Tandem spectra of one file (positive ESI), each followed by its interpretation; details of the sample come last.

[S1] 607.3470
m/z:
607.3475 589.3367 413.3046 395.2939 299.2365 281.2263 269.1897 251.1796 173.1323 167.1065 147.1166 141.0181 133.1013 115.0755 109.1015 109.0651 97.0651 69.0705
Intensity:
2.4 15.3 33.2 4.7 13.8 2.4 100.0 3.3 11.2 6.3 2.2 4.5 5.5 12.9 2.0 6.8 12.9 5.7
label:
[C33H51O10+ (precursor)] [C33H49O9+] [C27H41O3+] [C27H39O2+] [C21H31O+] - [C19H25O+] - [C13H17+] [C10H15O2+] - [C6H5O4+] [C10H13+] [C6H11O2+] - [C7H9O+] [C6H9O+] [C5H9+]
Call: Composition C33H51O10+; not identified further. Likely class: Steroids and steroid derivatives. RT 397 s.

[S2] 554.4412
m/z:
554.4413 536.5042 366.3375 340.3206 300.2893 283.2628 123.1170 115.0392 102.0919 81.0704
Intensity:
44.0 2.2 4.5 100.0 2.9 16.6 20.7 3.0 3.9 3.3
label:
[C32H60NO6+ (precursor)] - [C23H44NO2+] [C21H42NO2+] - [C18H35O2+] [C9H15+] - - -
Call: Composition C32H60NO6+; not identified further. Likely class: Fatty Acyls. RT 466 s.

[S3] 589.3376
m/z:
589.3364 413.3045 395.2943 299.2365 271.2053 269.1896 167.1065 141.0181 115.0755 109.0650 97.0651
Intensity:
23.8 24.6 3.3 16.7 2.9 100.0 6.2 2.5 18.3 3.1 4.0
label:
[C33H49O9+ (precursor)] [C27H41O3+] - [C21H31O+] - [C19H25O+] [C10H15O2+] - [C6H11O2+] - [C6H9O+]
Call: Composition C33H49O9+; not identified further. Likely class: Steroids and steroid derivatives. RT 397 s.

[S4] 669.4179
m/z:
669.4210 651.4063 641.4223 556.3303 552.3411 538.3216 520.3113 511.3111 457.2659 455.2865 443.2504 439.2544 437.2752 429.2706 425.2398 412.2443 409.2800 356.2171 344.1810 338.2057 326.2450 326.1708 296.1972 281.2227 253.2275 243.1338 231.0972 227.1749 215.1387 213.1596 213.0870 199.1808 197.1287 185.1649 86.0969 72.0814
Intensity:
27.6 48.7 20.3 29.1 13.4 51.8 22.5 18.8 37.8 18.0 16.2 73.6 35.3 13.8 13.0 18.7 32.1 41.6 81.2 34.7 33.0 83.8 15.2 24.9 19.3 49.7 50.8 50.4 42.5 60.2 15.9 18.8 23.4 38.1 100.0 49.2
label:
[C32H57N6O9+ (precursor)] [C32H55N6O8+] [C31H57N6O8+] - [C27H46N5O7+] [C26H44N5O7+] - - [C21H37N4O7+] [C22H39N4O6+] [C20H35N4O7+] [C21H35N4O6+] - [C20H37N4O6+] [C20H33N4O6+] [C20H34N3O6+] - - [C15H26N3O6+] - [C17H32N3O3+] [C15H24N3O5+] [C15H26N3O3+] [C16H29N2O2+] [C15H29N2O+] [C11H19N2O4+] [C9H15N2O5+] [C12H23N2O2+] [C10H19N2O3+] [C11H21N2O2+] [C9H13N2O4+] [C11H23N2O+] [C10H17N2O2+] [C10H21N2O+] [C5H12N+] [C4H10N+]
Call: Likely formula C32H56N6O9 ([M+H]+, ion C32H57N6O9+). Likely class: Carboxylic acids and derivatives. RT 407 s.

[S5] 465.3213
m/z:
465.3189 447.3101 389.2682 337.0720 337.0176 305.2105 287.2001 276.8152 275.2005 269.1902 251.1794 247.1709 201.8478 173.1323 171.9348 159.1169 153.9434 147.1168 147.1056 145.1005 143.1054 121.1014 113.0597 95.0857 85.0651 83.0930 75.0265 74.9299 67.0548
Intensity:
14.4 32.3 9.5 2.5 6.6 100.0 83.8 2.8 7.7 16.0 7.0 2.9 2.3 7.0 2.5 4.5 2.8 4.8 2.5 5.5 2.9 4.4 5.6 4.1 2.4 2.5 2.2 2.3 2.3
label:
[C27H45O6+ (precursor)] [C27H43O5+] [C24H37O4+] - - [C19H29O3+] [C19H27O2+] - [C18H27O2+] - [C19H23+] - - [C13H17+] - [C12H15+] - [C11H15+] - [C11H13+] - [C9H13+] [C6H9O2+] [C7H11+] - - - - -
Call: Composition C27H45O6+; not identified further. Likely class: Steroids and steroid derivatives. RT 428 s.

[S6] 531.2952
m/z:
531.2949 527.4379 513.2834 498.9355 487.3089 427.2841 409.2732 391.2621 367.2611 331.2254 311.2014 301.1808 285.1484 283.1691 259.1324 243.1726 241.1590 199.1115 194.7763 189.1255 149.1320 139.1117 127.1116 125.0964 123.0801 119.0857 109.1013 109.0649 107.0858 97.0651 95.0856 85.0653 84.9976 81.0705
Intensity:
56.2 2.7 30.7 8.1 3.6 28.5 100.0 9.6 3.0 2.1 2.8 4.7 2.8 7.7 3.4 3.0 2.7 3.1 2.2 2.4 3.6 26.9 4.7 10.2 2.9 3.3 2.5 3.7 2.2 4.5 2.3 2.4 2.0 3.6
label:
[C30H43O8+ (precursor)] - [C30H41O7+] - - [C27H39O4+] [C27H37O3+] [C27H35O2+] - - - [C19H25O3+] - [C19H23O2+] - - - - - - - [C9H15O+] [C8H15O+] [C8H13O+] - - - - - [C6H9O+] - - - -
Call: Ion formula probably C30H43O8+. RT 453 s.

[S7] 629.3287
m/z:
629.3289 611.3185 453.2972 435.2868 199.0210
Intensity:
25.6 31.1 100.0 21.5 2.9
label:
[C33H50NaO10+ (precursor)] [C33H48NaO9+] [C27H42NaO4+] [C27H40NaO3+] -
Call: Likely formula C33H50O10 ([M+Na]+, ion C33H50NaO10+). RT 398 s.

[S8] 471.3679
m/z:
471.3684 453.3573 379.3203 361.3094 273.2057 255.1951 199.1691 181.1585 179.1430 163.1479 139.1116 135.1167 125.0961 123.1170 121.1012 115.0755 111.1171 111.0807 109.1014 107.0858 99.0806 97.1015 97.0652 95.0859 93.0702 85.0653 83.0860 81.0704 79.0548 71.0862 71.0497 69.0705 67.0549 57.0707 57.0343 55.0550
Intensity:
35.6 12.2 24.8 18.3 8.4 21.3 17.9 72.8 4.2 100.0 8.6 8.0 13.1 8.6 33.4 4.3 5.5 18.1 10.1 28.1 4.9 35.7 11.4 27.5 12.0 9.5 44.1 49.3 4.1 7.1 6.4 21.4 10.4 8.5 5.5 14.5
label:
[C27H51O6+ (precursor)] [C27H49O5+] [C24H43O3+] [C24H41O2+] [C15H29O4+] [C15H27O3+] [C12H23O2+] [C12H21O+] [C12H19O+] [C12H19+] [C9H15O+] [C10H15+] [C8H13O+] [C9H15+] [C9H13+] [C6H11O2+] [C8H15+] [C7H11O+] [C8H13+] [C8H11+] [C6H11O+] [C7H13+] [C6H9O+] [C7H11+] [C7H9+] [C5H9O+] [C6H11+] [C6H9+] [C6H7+] [C5H11+] [C4H7O+] [C5H9+] [C5H7+] [C4H9+] [C3H5O+] [C4H7+]
Call: Composition C27H51O6+; not identified further. RT 506 s.

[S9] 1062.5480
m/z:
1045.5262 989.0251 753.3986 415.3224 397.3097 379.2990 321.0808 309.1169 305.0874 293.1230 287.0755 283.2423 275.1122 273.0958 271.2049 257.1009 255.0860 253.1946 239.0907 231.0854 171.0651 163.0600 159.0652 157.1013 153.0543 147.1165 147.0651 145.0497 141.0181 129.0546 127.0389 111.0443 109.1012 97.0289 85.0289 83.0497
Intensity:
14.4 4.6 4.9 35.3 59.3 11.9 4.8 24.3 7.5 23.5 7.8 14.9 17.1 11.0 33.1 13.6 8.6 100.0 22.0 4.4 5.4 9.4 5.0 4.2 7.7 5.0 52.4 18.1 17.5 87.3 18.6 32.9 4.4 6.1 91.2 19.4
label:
[C51H81O22+] - - [C27H43O3+] [C27H41O2+] [C27H39O+] [C12H17O10+] [C12H21O9+] [C12H17O9+] [C12H21O8+] [C12H15O8+] [C21H31+] [C12H19O7+] [C12H17O7+] [C19H27O+] [C12H17O6+] [C12H15O6+] [C19H25+] [C12H15O5+] [C10H15O6+] [C8H11O4+] [C6H11O5+] [C7H11O4+] [C12H13+] [C8H9O3+] [C11H15+] [C6H11O4+] [C6H9O4+] [C6H5O4+] [C6H9O3+] [C6H7O3+] [C6H7O2+] [C8H13+] [C5H5O2+] [C4H5O2+] [C5H7O+]
Call: Likely formula C51H80O22 ([M+NH4]+, ion C51H84NO22+). RT 426 s.

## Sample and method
Organism or sample type: Campyloneurum phyllitidis
Acquired on: Orbitrap Fusion
Study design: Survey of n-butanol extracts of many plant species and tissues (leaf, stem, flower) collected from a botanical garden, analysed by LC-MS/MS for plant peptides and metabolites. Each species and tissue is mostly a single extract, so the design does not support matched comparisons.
Material: stem
Setting: botanical garden, adult live plants
Data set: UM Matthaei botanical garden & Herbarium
Tags: Plant peptides
